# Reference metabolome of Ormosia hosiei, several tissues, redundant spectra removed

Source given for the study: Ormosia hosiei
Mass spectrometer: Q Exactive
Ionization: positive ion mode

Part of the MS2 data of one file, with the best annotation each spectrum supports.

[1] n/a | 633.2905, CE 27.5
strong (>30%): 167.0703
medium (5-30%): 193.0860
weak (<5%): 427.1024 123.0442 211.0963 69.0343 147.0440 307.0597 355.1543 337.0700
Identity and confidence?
Ion formula C33H45O12+; adduct and structure open.
Peak formulas, by exact mass: m/z 123.0442 C7H7O2+; m/z 167.0703 C9H11O3+; m/z 193.0860 C11H13O3+; m/z 211.0963 C11H15O4+

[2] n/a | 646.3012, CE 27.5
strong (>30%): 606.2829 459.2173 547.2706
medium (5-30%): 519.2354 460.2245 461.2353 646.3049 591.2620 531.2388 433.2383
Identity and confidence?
No annotation.

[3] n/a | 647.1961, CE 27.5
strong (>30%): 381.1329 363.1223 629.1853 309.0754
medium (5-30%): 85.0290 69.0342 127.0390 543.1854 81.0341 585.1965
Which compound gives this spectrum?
C31H35O15+; most likely C31H34O15 as [M+H]+. No structure assigned.
Peak formulas, by exact mass: m/z 69.0342 C4H5O+; m/z 81.0341 C5H5O+; m/z 85.0290 C4H5O2+; m/z 127.0390 C6H7O3+; m/z 309.0754 C18H13O5+; m/z 363.1223 C22H19O5+; m/z 381.1329 C22H21O6+; m/z 543.1854 C28H31O11+; m/z 585.1965 C30H33O12+; m/z 629.1853 C31H33O14+

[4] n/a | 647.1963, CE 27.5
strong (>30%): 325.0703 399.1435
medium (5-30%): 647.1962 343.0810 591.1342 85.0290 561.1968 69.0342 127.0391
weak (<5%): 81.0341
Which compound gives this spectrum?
C31H35O15+; most likely C31H34O15 as [M+H]+. No structure assigned.
Peak formulas, by exact mass: m/z 69.0342 C4H5O+; m/z 81.0341 C5H5O+; m/z 85.0290 C4H5O2+; m/z 127.0391 C6H7O3+; m/z 325.0703 C18H13O6+; m/z 343.0810 C18H15O7+; m/z 399.1435 C22H23O7+; m/z 561.1968 C28H33O12+; m/z 591.1342 C27H27O15+; m/z 647.1962 precursor

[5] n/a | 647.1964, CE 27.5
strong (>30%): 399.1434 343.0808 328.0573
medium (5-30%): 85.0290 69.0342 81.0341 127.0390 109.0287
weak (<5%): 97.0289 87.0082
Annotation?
C31H35O15+; most likely C31H34O15 as [M+H]+. No structure assigned.
Peak formulas, by exact mass: m/z 69.0342 C4H5O+; m/z 81.0341 C5H5O+; m/z 85.0290 C4H5O2+; m/z 87.0082 C3H3O3+; m/z 97.0289 C5H5O2+; m/z 109.0287 C6H5O2+; m/z 127.0390 C6H7O3+; m/z 328.0573 C17H12O7+•; m/z 343.0808 C18H15O7+; m/z 399.1434 C22H23O7+

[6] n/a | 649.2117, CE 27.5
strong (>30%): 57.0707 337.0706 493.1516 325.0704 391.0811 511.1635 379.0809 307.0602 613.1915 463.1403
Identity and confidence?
C31H37O15+; most likely C31H36O15 as [M+H]+. No structure assigned.
Peak formulas, by exact mass: m/z 57.0707 C4H9+; m/z 307.0602 C18H11O5+; m/z 325.0704 C18H13O6+; m/z 337.0706 C19H13O6+; m/z 379.0809 C21H15O7+; m/z 613.1915 C31H33O13+

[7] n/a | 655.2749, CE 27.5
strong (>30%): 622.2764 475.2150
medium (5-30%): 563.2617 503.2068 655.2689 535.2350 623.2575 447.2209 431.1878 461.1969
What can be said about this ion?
No annotation.

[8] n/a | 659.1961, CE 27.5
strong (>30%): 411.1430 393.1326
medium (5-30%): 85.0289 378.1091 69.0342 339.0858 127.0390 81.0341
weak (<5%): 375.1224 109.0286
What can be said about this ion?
C32H35O15+; most likely C32H34O15 as [M+H]+. No structure assigned.
Peak formulas, by exact mass: m/z 69.0342 C4H5O+; m/z 81.0341 C5H5O+; m/z 85.0289 C4H5O2+; m/z 109.0286 C6H5O2+; m/z 127.0390 C6H7O3+; m/z 339.0858 C19H15O6+; m/z 375.1224 C23H19O5+; m/z 393.1326 C23H21O6+; m/z 411.1430 C23H23O7+

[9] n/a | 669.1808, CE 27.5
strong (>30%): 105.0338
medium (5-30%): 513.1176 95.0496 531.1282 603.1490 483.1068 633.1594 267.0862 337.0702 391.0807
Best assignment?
Not annotated.

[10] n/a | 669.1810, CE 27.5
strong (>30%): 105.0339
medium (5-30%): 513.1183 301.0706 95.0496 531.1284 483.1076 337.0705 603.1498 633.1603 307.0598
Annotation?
Unknown.

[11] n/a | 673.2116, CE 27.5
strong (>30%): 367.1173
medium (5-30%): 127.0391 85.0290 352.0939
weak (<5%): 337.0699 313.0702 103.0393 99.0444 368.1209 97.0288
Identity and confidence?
C33H37O15+; most likely C33H36O15 as [M+H]+. No structure assigned.
Peak formulas, by exact mass: m/z 85.0290 C4H5O2+; m/z 127.0391 C6H7O3+; m/z 313.0702 C17H13O6+; m/z 337.0699 C19H13O6+; m/z 367.1173 C21H19O6+

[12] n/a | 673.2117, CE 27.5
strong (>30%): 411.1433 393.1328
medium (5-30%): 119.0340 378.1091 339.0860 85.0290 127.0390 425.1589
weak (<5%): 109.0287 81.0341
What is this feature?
C33H37O15+; most likely C33H36O15 as [M+H]+. No structure assigned.
Peak formulas, by exact mass: m/z 81.0341 C5H5O+; m/z 85.0290 C4H5O2+; m/z 109.0287 C6H5O2+; m/z 119.0340 C4H7O4+; m/z 127.0390 C6H7O3+; m/z 339.0860 C19H15O6+; m/z 393.1328 C23H21O6+; m/z 411.1433 C23H23O7+; m/z 425.1589 C24H25O7+

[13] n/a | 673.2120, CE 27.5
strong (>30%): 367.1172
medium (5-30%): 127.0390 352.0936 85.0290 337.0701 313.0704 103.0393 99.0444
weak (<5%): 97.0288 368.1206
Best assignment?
C33H37O15+; most likely C33H36O15 as [M+H]+. No structure assigned.
Peak formulas, by exact mass: m/z 85.0290 C4H5O2+; m/z 97.0288 C5H5O2+; m/z 99.0444 C5H7O2+; m/z 103.0393 C4H7O3+; m/z 127.0390 C6H7O3+; m/z 313.0704 C17H13O6+; m/z 337.0701 C19H13O6+; m/z 367.1172 C21H19O6+

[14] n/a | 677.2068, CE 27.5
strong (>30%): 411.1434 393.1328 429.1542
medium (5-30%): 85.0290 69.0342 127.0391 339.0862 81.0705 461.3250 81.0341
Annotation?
C32H37O16+; most likely C32H36O16 as [M+H]+. No structure assigned.
Peak formulas, by exact mass: m/z 69.0342 C4H5O+; m/z 81.0341 C5H5O+; m/z 81.0705 C6H9+; m/z 85.0290 C4H5O2+; m/z 127.0391 C6H7O3+; m/z 339.0862 C19H15O6+; m/z 393.1328 C23H21O6+; m/z 411.1434 C23H23O7+; m/z 429.1542 C23H25O8+

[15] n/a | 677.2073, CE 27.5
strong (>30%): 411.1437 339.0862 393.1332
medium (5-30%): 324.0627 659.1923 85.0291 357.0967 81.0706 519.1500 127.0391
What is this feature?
C32H37O16+; most likely C32H36O16 as [M+H]+. No structure assigned.
Peak formulas, by exact mass: m/z 81.0706 C6H9+; m/z 85.0291 C4H5O2+; m/z 127.0391 C6H7O3+; m/z 324.0627 C18H12O6+•; m/z 339.0862 C19H15O6+; m/z 357.0967 C19H17O7+; m/z 393.1332 C23H21O6+; m/z 411.1437 C23H23O7+; m/z 519.1500 C25H27O12+

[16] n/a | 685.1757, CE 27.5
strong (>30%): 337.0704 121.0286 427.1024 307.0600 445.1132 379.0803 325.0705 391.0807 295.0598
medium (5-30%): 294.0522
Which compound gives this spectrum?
C33H33O16+; most likely C33H32O16 as [M+H]+. No structure assigned. Likely class: Flavonoids.
Chance of each structure for C33H32O16 [M+H]+: O=C(OC1C(c2c(O)c(C3OCC(O)C(O)C3O)c3oc(-c4ccc(O)cc4)cc(=O)c3c2O)OC(CO)C(O)C1O)c1ccc(O)cc1 (in silico): 0.07; O=C(OC1C(c2c(O)c(C3OCC(O)C(O)C3O)c(O)c3c(=O)cc(-c4ccc(O)cc4)oc23)OC(CO)C(O)C1O)c1ccc(O)cc1 (in silico): 0.04; something else: 0.89
Peak formulas, by exact mass: m/z 121.0286 C7H5O2+; m/z 294.0522 C17H10O5+•; m/z 295.0598 C17H11O5+; m/z 307.0600 C18H11O5+; m/z 325.0705 C18H13O6+; m/z 337.0704 C19H13O6+; m/z 379.0803 C21H15O7+; m/z 391.0807 C22H15O7+; m/z 427.1024 C22H19O9+; m/z 445.1132 C22H21O10+

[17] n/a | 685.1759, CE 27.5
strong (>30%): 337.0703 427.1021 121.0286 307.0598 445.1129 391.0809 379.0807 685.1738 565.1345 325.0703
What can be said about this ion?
C33H33O16+; most likely C33H32O16 as [M+H]+. No structure assigned.
Chance of each structure for C33H32O16 [M+H]+: O=C(OC1C(c2c(O)c(C3OCC(O)C(O)C3O)c3oc(-c4ccc(O)cc4)cc(=O)c3c2O)OC(CO)C(O)C1O)c1ccc(O)cc1 (in silico): 0.07; O=C(OC1C(c2c(O)c(C3OCC(O)C(O)C3O)c(O)c3c(=O)cc(-c4ccc(O)cc4)oc23)OC(CO)C(O)C1O)c1ccc(O)cc1 (in silico): 0.04; something else: 0.89
Peak formulas, by exact mass: m/z 121.0286 C7H5O2+; m/z 307.0598 C18H11O5+; m/z 325.0703 C18H13O6+; m/z 337.0703 C19H13O6+; m/z 379.0807 C21H15O7+; m/z 391.0809 C22H15O7+; m/z 427.1021 C22H19O9+; m/z 445.1129 C22H21O10+; m/z 565.1345 C29H25O12+; m/z 685.1738 precursor

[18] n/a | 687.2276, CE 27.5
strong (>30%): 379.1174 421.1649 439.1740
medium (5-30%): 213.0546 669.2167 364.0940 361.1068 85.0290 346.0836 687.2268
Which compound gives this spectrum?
Formula only (level 4): C34H38O15, [M+H]+.
Peak formulas, by exact mass: m/z 85.0290 C4H5O2+; m/z 213.0546 C13H9O3+; m/z 346.0836 C21H14O5+•; m/z 361.1068 C22H17O5+; m/z 364.0940 C21H16O6+•; m/z 379.1174 C22H19O6+; m/z 421.1649 C25H25O6+; m/z 439.1740 C25H27O7+; m/z 669.2167 C34H37O14+; m/z 687.2268 precursor

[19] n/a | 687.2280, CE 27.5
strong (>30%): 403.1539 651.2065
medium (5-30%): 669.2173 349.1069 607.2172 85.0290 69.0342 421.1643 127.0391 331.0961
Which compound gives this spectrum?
C34H39O15+; most likely C34H38O15 as [M+H]+. No structure assigned.
Peak formulas, by exact mass: m/z 69.0342 C4H5O+; m/z 85.0290 C4H5O2+; m/z 127.0391 C6H7O3+; m/z 331.0961 C21H15O4+; m/z 349.1069 C21H17O5+; m/z 403.1539 C25H23O5+; m/z 421.1643 C25H25O6+; m/z 607.2172 C33H35O11+; m/z 651.2065 C34H35O13+; m/z 669.2173 C34H37O14+

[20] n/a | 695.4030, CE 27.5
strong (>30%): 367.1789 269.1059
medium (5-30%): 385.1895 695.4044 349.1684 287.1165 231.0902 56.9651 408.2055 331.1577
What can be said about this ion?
No confident match or formula.
